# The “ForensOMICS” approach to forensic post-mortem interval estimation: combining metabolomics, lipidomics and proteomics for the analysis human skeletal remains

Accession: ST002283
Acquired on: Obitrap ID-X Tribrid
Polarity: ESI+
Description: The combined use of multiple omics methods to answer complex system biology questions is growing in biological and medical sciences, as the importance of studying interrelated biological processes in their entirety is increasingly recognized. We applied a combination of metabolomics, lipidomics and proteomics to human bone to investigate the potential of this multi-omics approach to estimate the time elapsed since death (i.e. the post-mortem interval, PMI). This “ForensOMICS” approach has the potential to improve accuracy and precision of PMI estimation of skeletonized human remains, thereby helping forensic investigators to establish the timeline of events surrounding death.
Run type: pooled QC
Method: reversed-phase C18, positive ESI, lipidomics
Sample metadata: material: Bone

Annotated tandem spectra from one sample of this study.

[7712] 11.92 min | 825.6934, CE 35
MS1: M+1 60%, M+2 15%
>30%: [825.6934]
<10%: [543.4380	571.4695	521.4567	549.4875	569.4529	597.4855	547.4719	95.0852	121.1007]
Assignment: Ion C51H94NaO6+, likely [M+Na]+ of C51H94O6; structure open. Class: Glycerolipids. Confidence 0.99.
Peaks: m/z 825.6934 C51H94NaO6+ (precursor) | m/z 597.4855 C37H66NaO4+ | m/z 569.4529 C35H62NaO4+ | m/z 549.4875 C35H65O4+ | m/z 547.4719 C35H63O4+ | m/z 521.4567 C33H61O4+ | m/z 121.1007 C9H13+ | m/z 95.0852 C7H11+

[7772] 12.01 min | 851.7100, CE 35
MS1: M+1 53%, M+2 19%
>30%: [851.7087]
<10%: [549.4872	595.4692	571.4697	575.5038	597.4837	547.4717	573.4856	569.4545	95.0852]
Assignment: Ion C53H96NaO6+, likely [M+Na]+ of C53H96O6; structure open. Class: Glycerolipids. Confidence 0.94.
Peaks: m/z 851.7087 C53H96NaO6+ (precursor) | m/z 597.4837 C37H66NaO4+ | m/z 595.4692 C37H64NaO4+ | m/z 575.5038 C37H67O4+ | m/z 549.4872 C35H65O4+ | m/z 547.4717 C35H63O4+ | m/z 95.0852 C7H11+

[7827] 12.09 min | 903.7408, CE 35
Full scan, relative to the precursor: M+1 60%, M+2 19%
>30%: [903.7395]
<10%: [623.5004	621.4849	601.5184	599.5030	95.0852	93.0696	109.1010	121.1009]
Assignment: Ion C57H100NaO6+, likely [M+Na]+ of C57H100O6; structure open. Class: Glycerolipids. Confidence 0.94.
Peaks: m/z 903.7395 C57H100NaO6+ (precursor) | m/z 601.5184 C39H69O4+ | m/z 599.5030 C39H67O4+ | m/z 121.1009 C9H13+ | m/z 109.1010 C8H13+ | m/z 95.0852 C7H11+ | m/z 93.0696 C7H9+

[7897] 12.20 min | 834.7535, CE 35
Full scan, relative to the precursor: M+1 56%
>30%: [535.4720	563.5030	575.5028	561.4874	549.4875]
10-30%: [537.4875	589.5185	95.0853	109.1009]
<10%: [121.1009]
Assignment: triacylglycerol; TG 49:2; C52H96O6; [M+NH4]+. Only the total of carbons and double bonds is known.
Peaks: m/z 589.5185 C38H69O4+ | m/z 575.5028 C37H67O4+ | m/z 563.5030 C36H67O4+ | m/z 561.4874 C36H65O4+ | m/z 549.4875 C35H65O4+ | m/z 537.4875 C34H65O4+ | m/z 535.4720 C34H63O4+ | m/z 121.1009 C9H13+ | m/z 109.1009 C8H13+ | m/z 95.0853 C7H11+

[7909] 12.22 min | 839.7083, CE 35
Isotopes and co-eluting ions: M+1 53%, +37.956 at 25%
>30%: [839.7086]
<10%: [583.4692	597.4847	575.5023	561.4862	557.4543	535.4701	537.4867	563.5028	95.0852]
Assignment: Ion C52H96NaO6+, likely [M+Na]+ of C52H96O6; structure open. Class: Glycerolipids. Confidence 0.97.
Peaks: m/z 839.7086 C52H96NaO6+ (precursor) | m/z 597.4847 C37H66NaO4+ | m/z 583.4692 C36H64NaO4+ | m/z 575.5023 C37H67O4+ | m/z 563.5028 C36H67O4+ | m/z 537.4867 C34H65O4+ | m/z 95.0852 C7H11+

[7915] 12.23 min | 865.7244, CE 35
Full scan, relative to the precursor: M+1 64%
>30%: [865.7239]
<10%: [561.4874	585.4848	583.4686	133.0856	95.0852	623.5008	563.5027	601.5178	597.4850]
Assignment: Ion C54H98NaO6+, likely [M+Na]+ of C54H98O6; structure open. Confidence 0.96.
Peaks: m/z 865.7239 C54H98NaO6+ (precursor) | m/z 623.5008 C39H68NaO4+ | m/z 563.5027 C36H67O4+ | m/z 561.4874 C36H65O4+ | m/z 95.0852 C7H11+

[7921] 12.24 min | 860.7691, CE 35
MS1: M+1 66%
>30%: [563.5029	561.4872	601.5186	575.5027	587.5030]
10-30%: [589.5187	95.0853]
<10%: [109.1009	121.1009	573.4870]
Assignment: [M+NH4]+ of TG 51:3, C54H98O6 (rule-based lipid annotation).
Peaks: m/z 601.5186 C39H69O4+ | m/z 589.5187 C38H69O4+ | m/z 587.5030 C38H67O4+ | m/z 575.5027 C37H67O4+ | m/z 573.4870 C37H65O4+ | m/z 563.5029 C36H67O4+ | m/z 561.4872 C36H65O4+ | m/z 121.1009 C9H13+ | m/z 109.1009 C8H13+ | m/z 95.0853 C7H11+

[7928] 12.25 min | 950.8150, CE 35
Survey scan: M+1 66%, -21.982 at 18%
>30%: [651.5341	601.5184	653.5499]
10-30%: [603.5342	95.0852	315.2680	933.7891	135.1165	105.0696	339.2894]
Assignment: [M+NH4]+ of TG 58:7, C61H104O6 (rule-based lipid annotation).
Peaks: m/z 933.7891 C61H105O6+ (NH3 lost) | m/z 653.5499 C43H73O4+ | m/z 651.5341 C43H71O4+ | m/z 603.5342 C39H71O4+ | m/z 601.5184 C39H69O4+ | m/z 339.2894 C21H39O3+ | m/z 315.2680 C22H35O+ | m/z 135.1165 C10H15+ | m/z 105.0696 C8H9+ | m/z 95.0852 C7H11+

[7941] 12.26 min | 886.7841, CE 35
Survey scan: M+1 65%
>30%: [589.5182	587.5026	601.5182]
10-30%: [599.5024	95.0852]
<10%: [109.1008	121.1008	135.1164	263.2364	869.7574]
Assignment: triacylglycerol; TG 53:4; C56H100O6; [M+NH4]+.
Peaks: m/z 869.7574 C56H101O6+ (NH3 lost) | m/z 601.5182 C39H69O4+ | m/z 599.5024 C39H67O4+ | m/z 589.5182 C38H69O4+ | m/z 587.5026 C38H67O4+ | m/z 263.2364 C18H31O+ | m/z 135.1164 C10H15+ | m/z 121.1008 C9H13+ | m/z 109.1008 C8H13+ | m/z 95.0852 C7H11+

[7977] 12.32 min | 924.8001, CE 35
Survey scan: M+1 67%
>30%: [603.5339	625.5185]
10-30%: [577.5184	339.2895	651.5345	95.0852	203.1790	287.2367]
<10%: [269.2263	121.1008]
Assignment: Level 3: TG 56:6 | C59H102O6 | [M+NH4]+.
Peaks: m/z 651.5345 C43H71O4+ | m/z 625.5185 C41H69O4+ | m/z 603.5339 C39H71O4+ | m/z 577.5184 C37H69O4+ | m/z 339.2895 C21H39O3+ | m/z 287.2367 C20H31O+ | m/z 269.2263 C20H29+ | m/z 203.1790 C15H23+ | m/z 121.1008 C9H13+ | m/z 95.0852 C7H11+

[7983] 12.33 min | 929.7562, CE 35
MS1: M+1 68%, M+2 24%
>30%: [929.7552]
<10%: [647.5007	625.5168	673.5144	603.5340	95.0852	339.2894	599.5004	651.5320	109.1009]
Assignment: Ion formula probably C59H102NaO6+.
Peaks: m/z 929.7552 C59H102NaO6+ (precursor) | m/z 673.5144 C43H70NaO4+ | m/z 603.5340 C39H71O4+ | m/z 339.2894 C21H39O3+ | m/z 109.1009 C8H13+ | m/z 95.0852 C7H11+

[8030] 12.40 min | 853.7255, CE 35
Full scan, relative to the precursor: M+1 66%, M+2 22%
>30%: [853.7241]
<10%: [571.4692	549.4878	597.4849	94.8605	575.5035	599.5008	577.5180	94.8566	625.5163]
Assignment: Ion C53H98NaO6+, likely [M+Na]+ of C53H98O6; structure open. Class: Glycerolipids. Confidence 0.98.
Peaks: m/z 853.7241 C53H98NaO6+ (precursor) | m/z 625.5163 C39H70NaO4+ | m/z 597.4849 C37H66NaO4+ | m/z 577.5180 C37H69O4+ | m/z 575.5035 C37H67O4+ | m/z 549.4878 C35H65O4+

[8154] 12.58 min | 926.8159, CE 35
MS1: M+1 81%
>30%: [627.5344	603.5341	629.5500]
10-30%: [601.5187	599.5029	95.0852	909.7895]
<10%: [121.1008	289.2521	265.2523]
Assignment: Lipid: TG 56:5 (C59H104O6, [M+NH4]+).
Peaks: m/z 909.7895 C59H105O6+ (NH3 lost) | m/z 629.5500 C41H73O4+ | m/z 627.5344 C41H71O4+ | m/z 603.5341 C39H71O4+ | m/z 601.5187 C39H69O4+ | m/z 599.5029 C39H67O4+ | m/z 289.2521 C20H33O+ | m/z 265.2523 C18H33O+ | m/z 121.1008 C9H13+ | m/z 95.0852 C7H11+

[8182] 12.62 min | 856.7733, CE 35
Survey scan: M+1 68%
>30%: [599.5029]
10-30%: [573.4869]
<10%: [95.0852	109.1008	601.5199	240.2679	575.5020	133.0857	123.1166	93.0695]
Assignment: Ion C55H102NO5+, likely [M+NH4]+ of C55H98O5; structure open. Class: Glycerolipids. Confidence 0.95.
Peaks: m/z 601.5199 C39H69O4+ | m/z 599.5029 C39H67O4+ | m/z 573.4869 C37H65O4+ | m/z 109.1008 C8H13+ | m/z 95.0852 C7H11+

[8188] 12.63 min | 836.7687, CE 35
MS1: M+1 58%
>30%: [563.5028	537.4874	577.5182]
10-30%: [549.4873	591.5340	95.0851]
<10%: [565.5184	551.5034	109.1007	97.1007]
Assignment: triacylglycerol; TG 49:1; C52H98O6; [M+NH4]+.
Peaks: m/z 591.5340 C38H71O4+ | m/z 577.5182 C37H69O4+ | m/z 565.5184 C36H69O4+ | m/z 563.5028 C36H67O4+ | m/z 551.5034 C35H67O4+ | m/z 549.4873 C35H65O4+ | m/z 537.4874 C34H65O4+ | m/z 109.1007 C8H13+ | m/z 97.1007 C7H13+ | m/z 95.0851 C7H11+

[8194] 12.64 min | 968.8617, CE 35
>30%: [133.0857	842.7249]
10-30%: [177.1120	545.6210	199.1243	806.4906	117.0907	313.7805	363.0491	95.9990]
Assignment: The ion is C62H114NO6+. Confidence 0.95.
Peaks: m/z 842.7249 C53H96NO6+ | m/z 117.0907 C6H13O2+

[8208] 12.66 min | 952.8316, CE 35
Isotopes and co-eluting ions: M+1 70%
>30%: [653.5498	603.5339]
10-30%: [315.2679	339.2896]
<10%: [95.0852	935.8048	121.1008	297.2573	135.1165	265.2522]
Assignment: Level 3: TG 58:6 | C61H106O6 | [M+NH4]+.
Peaks: m/z 935.8048 C61H107O6+ (NH3 lost) | m/z 653.5498 C43H73O4+ | m/z 603.5339 C39H71O4+ | m/z 339.2896 C21H39O3+ | m/z 315.2679 C22H35O+ | m/z 297.2573 C22H33+ | m/z 265.2522 C18H33O+ | m/z 135.1165 C10H15+ | m/z 121.1008 C9H13+ | m/z 95.0852 C7H11+

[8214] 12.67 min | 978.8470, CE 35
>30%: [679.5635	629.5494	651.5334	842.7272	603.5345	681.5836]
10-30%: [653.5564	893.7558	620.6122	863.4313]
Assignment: The ion is C63H112NO6+. Class: Glycerolipids. Confidence 1.00.
Peaks: m/z 893.7558 C58H101O6+ (C5H11N lost) | m/z 679.5635 C45H75O4+ | m/z 651.5334 C43H71O4+ | m/z 629.5494 C41H73O4+ | m/z 620.6122 C44H78N+ | m/z 603.5345 C39H71O4+

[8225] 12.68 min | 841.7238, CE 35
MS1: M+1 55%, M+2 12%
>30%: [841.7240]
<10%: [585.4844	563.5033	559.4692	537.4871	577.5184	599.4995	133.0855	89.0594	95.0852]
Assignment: Ion C52H98NaO6+, likely [M+Na]+ of C52H98O6; structure open. Class: Glycerolipids. Confidence 0.96.
Peaks: m/z 841.7240 C52H98NaO6+ (precursor) | m/z 599.4995 C37H68NaO4+ | m/z 585.4844 C36H66NaO4+ | m/z 577.5184 C37H69O4+ | m/z 563.5033 C36H67O4+ | m/z 537.4871 C34H65O4+ | m/z 95.0852 C7H11+

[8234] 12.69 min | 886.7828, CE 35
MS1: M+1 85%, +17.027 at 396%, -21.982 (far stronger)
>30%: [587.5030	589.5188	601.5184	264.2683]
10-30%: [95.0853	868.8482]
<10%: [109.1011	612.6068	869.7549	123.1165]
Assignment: The ion is C56H104NO6+. Confidence 0.99.
Peaks: m/z 869.7549 C56H101O6+ (NH3 lost) | m/z 612.6068 C42H78NO+ | m/z 601.5184 C39H69O4+ | m/z 589.5188 C38H69O4+ | m/z 587.5030 C38H67O4+ | m/z 264.2683 C18H34N+ | m/z 123.1165 C9H15+ | m/z 109.1011 C8H13+ | m/z 95.0853 C7H11+
